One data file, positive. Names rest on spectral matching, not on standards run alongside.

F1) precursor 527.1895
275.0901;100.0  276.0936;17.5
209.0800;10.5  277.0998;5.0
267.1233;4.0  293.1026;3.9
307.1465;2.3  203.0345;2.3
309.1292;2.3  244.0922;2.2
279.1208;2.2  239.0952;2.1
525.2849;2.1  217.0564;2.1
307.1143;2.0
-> Fragments: 275.0901 C13H16NaO5+, 267.1233 C14H19O5+, 209.0800 C9H14NaO4+. Ion formula C26H32NaO10+; adduct and structure open. RT = 2.9 min

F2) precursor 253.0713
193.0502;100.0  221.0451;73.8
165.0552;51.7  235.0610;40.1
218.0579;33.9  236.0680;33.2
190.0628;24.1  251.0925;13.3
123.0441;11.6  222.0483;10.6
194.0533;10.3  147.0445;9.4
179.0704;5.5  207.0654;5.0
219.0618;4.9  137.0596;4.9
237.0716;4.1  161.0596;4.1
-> Likely formula C12H12O6 ([M+H]+, ion C12H13O6+). RT = 3.4 min

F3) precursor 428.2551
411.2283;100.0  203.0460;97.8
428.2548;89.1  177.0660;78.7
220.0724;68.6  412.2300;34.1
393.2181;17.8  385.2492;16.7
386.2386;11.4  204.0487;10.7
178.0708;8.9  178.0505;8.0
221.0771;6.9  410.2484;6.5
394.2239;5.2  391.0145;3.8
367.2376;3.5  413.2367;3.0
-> Likely formula C24H33N3O4 ([M+H]+, ion C24H34N3O4+). RT = 3.7 min

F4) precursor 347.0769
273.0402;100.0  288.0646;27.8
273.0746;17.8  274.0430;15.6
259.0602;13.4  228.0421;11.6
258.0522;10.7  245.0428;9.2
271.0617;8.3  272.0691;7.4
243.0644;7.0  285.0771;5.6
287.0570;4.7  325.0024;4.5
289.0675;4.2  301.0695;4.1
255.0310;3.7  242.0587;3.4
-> Likely formula C17H14O8 ([M+H]+, ion C17H15O8+). RT = 3.6 min.
Candidates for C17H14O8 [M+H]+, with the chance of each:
- COC(=O)C1=CC(=O)C=C(OC)C12OC(=O)c1c(O)cc(C)cc1O2, p=0.14
- not listed, p=0.86

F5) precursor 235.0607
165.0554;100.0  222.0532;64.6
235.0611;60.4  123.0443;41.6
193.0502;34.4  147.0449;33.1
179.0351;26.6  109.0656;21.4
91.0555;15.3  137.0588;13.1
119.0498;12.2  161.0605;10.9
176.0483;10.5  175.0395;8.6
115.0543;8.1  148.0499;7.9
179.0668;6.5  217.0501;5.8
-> Main product ions: 193.0502 C10H9O4+, 165.0554 C9H9O3+. Ion formula C12H11O5+; adduct and structure open. RT = 3.3 min.
Candidates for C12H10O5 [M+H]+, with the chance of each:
- Phloroglucide, Oc1cc(O)cc(-c2c(O)cc(O)cc2O)c1, p=0.06
- 6-[(3,5-dihydroxyphenyl)methyl]-4-hydroxypyran-2-one, O=c1cc(O)cc(Cc2cc(O)cc(O)c2)o1, p=0.04
- O=C1CCc2c(cc(O)c3c2OC(=O)CC3)O1, p=0.04
- not listed, p=0.86

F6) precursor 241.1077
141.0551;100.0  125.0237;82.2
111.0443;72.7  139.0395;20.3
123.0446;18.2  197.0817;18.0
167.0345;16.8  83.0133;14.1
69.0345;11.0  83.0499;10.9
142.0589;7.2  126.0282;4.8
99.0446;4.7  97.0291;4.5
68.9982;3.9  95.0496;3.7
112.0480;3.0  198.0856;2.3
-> Likely formula C12H16O5 ([M+H]+, ion C12H17O5+). Class: Pyrans. RT = 2.6 min.
Candidates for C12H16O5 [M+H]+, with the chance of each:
- Cc1c(O)cc(CC(=O)C(C)C(C)O)oc1=O (in silico), p=0.13
- not listed, p=0.87

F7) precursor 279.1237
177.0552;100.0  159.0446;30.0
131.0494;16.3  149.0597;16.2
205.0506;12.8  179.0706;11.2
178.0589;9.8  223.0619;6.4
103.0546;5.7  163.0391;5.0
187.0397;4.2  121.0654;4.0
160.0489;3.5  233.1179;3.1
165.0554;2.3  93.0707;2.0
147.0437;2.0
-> Likely formula C15H18O5 ([M+H]+, ion C15H19O5+). RT = 3.6 min

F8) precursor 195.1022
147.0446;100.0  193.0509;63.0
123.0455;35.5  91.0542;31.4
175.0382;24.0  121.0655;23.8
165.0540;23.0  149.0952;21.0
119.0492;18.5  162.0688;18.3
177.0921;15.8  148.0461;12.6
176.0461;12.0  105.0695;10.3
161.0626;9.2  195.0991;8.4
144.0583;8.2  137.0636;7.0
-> Ion formula C11H15O3+; adduct and structure open. RT = 3.6 min

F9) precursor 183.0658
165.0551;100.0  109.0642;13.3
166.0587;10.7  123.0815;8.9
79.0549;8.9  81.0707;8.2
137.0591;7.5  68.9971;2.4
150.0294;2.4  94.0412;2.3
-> Likely formula C9H10O4 ([M+H]+, ion C9H11O4+). RT = 3.1 min.
Candidates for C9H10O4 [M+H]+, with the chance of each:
- b-Orcinolcarboxylic acid, Cc1cc(O)c(C)c(O)c1C(=O)O, p=0.14
- not listed, p=0.86

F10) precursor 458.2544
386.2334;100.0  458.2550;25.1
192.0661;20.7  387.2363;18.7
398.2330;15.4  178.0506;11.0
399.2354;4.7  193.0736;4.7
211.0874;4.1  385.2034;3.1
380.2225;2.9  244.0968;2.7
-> Likely formula C26H35NO6 ([M+H]+, ion C26H36NO6+). RT = 3.7 min

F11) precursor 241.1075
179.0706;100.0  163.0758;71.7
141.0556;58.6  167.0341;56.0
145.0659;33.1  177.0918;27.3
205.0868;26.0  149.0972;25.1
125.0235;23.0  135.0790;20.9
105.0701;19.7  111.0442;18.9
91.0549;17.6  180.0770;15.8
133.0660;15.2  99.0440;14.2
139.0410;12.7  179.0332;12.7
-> Peaks explained: 179.0706 C10H11O3+, 163.0758 C10H11O2+. Likely formula C12H16O5 ([M+H]+, ion C12H17O5+). RT = 2.9 min.
Candidates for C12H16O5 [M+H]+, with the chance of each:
- Cc1c(O)cc(CC(=O)C(C)C(C)O)oc1=O (in silico), p=0.14
- Cc1c(O)cc(O)c(C(=O)C(C)C(C)O)c1O (in silico), p=0.05
- phenol A acid, Cc1c(C(C)C(C)O)cc(O)c(C(=O)O)c1O, p=0.04
- not listed, p=0.77

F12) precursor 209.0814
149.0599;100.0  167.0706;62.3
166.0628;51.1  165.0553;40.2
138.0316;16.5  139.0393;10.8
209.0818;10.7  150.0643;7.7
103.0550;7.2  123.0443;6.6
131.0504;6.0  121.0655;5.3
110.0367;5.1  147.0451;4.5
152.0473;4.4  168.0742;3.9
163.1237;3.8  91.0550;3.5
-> Fragment formulas: 167.0706 C9H11O3+, 165.0553 C9H9O3+, 149.0599 C9H9O2+, 139.0393 C7H7O3+, 131.0504 C9H7O+, 103.0550 C8H7+. Ion formula C11H13O4+; adduct and structure open. RT = 3.0 min

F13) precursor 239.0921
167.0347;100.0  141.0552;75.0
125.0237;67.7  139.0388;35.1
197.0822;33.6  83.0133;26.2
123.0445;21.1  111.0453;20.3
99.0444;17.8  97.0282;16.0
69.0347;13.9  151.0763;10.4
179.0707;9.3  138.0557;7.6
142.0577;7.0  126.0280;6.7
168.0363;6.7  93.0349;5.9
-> Likely formula C12H14O5 ([M+H]+, ion C12H15O5+). Class: Pyrans. RT = 2.7 min.
Candidates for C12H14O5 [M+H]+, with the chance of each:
- CC(=O)C(C)C(=O)Cc1cc(O)c(C)c(=O)o1 (in silico), p=0.17
- not listed, p=0.83

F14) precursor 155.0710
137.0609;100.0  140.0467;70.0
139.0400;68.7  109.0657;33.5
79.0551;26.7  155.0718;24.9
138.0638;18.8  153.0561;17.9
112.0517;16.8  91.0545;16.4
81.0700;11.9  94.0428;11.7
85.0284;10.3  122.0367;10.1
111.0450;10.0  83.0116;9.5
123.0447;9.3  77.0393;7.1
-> Likely formula C8H10O3 ([M+H]+, ion C8H11O3+). RT = 2.5 min

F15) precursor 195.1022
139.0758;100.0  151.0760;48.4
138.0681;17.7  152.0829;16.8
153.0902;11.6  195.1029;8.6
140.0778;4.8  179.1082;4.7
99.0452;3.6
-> Fragments: 151.0760 C9H11O2+, 139.0758 C8H11O2+. Likely formula C11H14O3 ([M+H]+, ion C11H15O3+). RT = 2.9 min

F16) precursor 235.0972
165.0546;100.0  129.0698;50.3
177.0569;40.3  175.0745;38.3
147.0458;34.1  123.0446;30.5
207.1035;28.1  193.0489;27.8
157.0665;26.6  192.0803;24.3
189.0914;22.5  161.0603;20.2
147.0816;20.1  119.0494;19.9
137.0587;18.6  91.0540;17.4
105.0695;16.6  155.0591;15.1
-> Assigned ions: 189.0914 C12H13O2+, 165.0546 C9H9O3+, 129.0698 C10H9+. Ion formula C13H15O4+; adduct and structure open. RT = 3.4 min.
Candidates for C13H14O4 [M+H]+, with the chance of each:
- CC(=O)c1cc2c(cc1O)OC1C(C)COC21, p=0.07
- 12-Hydroxy-2,3-dihydroeuparin, C=C(CO)C1Cc2cc(C(C)=O)c(O)cc2O1, p=0.04
- not listed, p=0.89

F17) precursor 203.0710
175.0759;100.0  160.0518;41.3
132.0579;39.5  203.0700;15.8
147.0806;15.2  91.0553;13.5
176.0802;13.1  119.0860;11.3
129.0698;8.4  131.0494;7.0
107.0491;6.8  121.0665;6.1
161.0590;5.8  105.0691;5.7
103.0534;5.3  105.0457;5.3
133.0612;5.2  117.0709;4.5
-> Fragment formulas: 175.0759 C11H11O2+, 147.0806 C10H11O+, 131.0494 C9H7O+, 129.0698 C10H9+, 119.0860 C9H11+, 91.0553 C7H7+. Ion formula C12H11O3+; adduct and structure open. RT = 2.8 min

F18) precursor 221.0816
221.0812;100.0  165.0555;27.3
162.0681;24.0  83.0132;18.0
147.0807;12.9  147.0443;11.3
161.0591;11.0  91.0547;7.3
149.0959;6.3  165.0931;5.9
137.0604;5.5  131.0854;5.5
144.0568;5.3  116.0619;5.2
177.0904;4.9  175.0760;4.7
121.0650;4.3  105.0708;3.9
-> Peaks explained: 165.0555 C9H9O3+, 147.0807 C10H11O+, 83.0132 C4H3O2+. Likely formula C12H12O4 ([M+H]+, ion C12H13O4+). RT = 3.5 min

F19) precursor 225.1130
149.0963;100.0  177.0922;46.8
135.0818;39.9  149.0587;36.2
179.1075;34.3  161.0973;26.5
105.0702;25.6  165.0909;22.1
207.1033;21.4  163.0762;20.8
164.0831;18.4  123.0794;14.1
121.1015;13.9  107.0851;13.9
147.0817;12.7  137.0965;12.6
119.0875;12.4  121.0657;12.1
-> Main product ions: 179.1075 C11H15O2+, 177.0922 C11H13O2+, 161.0973 C11H13O+, 149.0963 C10H13O+, 135.0818 C9H11O+, 105.0702 C8H9+. Likely formula C12H16O4 ([M+H]+, ion C12H17O4+). RT = 2.5 min

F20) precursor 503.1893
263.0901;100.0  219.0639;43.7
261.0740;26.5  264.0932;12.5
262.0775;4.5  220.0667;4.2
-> Fragment formulas: 263.0901 C12H16NaO5+, 261.0740 C12H14NaO5+, 219.0639 C10H12NaO4+. Ion formula C24H32NaO10+; adduct and structure open. RT = 2.6 min

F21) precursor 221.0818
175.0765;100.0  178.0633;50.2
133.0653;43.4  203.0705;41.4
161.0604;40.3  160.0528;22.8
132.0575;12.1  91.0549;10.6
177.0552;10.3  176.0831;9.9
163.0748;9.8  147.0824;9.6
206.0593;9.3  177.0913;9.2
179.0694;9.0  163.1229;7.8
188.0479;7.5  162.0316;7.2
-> Ion formula C12H13O4+; adduct and structure open. RT = 2.8 min

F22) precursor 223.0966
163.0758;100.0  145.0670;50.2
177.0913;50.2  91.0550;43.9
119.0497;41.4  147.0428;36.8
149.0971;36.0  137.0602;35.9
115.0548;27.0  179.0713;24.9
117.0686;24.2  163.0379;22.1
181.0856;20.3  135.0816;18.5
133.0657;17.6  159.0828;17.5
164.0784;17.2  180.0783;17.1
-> Peaks explained: 177.0913 C11H13O2+, 163.0758 C10H11O2+, 91.0550 C7H7+. Likely formula C12H14O4 ([M+H]+, ion C12H15O4+). RT = 2.9 min.
Candidates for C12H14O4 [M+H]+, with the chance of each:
- 7,8-dihydroxy-3,5,7-trimethyl-8H-isochromen-6-one, CC1=CC2=C(C)C(=O)C(C)(O)C(O)C2=CO1, p=0.14
- not listed, p=0.86

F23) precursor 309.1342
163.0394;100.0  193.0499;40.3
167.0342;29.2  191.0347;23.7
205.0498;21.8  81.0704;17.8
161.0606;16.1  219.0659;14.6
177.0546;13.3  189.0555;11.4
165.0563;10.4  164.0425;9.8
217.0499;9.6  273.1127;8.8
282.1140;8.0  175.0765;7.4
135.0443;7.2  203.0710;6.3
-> [M+H]+ of 5,13,15-trihydroxy-9-methyl-10-oxabicyclo[10.4.0]hexadeca-1(12),13,15-triene-3,11-dione (C16H20O6); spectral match. CC1CCCC(O)CC(=O)Cc2cc(O)cc(O)c2C(=O)O1 Stereochemistry is not determined. RT = 3.4 min

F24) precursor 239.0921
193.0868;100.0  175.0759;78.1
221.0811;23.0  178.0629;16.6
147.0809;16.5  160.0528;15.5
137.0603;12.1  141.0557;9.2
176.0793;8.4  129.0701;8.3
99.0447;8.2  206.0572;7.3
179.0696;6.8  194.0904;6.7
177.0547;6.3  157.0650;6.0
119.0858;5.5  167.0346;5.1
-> Likely formula C12H14O5 ([M+H]+, ion C12H15O5+). RT = 3.4 min

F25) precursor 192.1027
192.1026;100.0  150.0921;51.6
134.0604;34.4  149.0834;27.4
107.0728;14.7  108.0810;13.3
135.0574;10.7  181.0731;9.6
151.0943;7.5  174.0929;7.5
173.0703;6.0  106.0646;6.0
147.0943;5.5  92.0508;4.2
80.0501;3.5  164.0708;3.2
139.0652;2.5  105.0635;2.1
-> Ion formula C11H14NO2+; adduct and structure open. RT = 2.4 min

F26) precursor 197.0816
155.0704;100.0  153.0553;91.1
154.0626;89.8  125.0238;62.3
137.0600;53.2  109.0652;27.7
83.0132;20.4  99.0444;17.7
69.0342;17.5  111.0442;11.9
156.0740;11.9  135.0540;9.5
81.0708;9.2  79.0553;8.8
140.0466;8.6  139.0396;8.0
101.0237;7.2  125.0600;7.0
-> Likely formula C10H12O4 ([M+H]+, ion C10H13O4+). Class: Pyrans. RT = 2.4 min.
Candidates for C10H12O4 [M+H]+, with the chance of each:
- CC(=O)C(C)c1cc(O)c(C)c(=O)o1 (in silico), p=0.12
- not listed, p=0.88

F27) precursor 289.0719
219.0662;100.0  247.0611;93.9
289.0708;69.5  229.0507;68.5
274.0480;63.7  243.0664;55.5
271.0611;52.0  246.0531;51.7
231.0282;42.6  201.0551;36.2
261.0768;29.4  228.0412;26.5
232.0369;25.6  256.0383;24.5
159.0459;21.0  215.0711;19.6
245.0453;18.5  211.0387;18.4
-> Main product ions: 271.0611 C15H11O5+, 247.0611 C13H11O5+, 243.0664 C14H11O4+, 229.0507 C13H9O4+, 219.0662 C12H11O4+, 201.0551 C12H9O3+. Likely formula C15H12O6 ([M+H]+, ion C15H13O6+). RT = 3.6 min

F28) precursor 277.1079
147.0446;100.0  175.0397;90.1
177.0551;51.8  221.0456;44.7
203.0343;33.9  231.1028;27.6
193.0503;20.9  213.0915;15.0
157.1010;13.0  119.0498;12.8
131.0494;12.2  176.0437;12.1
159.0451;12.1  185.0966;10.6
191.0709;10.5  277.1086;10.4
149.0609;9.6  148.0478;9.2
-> Likely formula C15H16O5 ([M+H]+, ion C15H17O5+). RT = 3.6 min.
Candidates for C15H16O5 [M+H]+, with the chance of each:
- Fuscin, CC1OC(=O)C=C2C3=C(OC(C)(C)CC3)C(=O)C(O)=C21, p=0.40
- Secofuscin, CC(C)=CCC1=C(O)C(=O)C(O)=C2C1=CC(=O)OC2C, p=0.05
- not listed, p=0.55

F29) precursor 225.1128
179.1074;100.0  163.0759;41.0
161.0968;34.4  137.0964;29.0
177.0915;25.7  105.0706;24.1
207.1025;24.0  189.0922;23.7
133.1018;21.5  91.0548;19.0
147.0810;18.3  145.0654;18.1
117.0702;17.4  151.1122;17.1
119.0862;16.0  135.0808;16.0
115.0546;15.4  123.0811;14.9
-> Likely formula C12H16O4 ([M+H]+, ion C12H17O4+). RT = 2.9 min.
Candidates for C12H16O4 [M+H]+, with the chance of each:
- CC1=CC2=C(C)C(=O)C(C)(O)C(O)C2CO1, p=0.10
- not listed, p=0.90

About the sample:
Sample origin: Acremonium psammosporum
Acquired on: impact HD
Preparation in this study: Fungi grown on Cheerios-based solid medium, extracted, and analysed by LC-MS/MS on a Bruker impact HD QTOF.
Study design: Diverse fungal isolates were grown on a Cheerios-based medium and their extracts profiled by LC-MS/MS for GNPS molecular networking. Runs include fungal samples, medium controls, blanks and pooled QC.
Medium: Cheerios-based medium
Material: fungal culture extract
Study: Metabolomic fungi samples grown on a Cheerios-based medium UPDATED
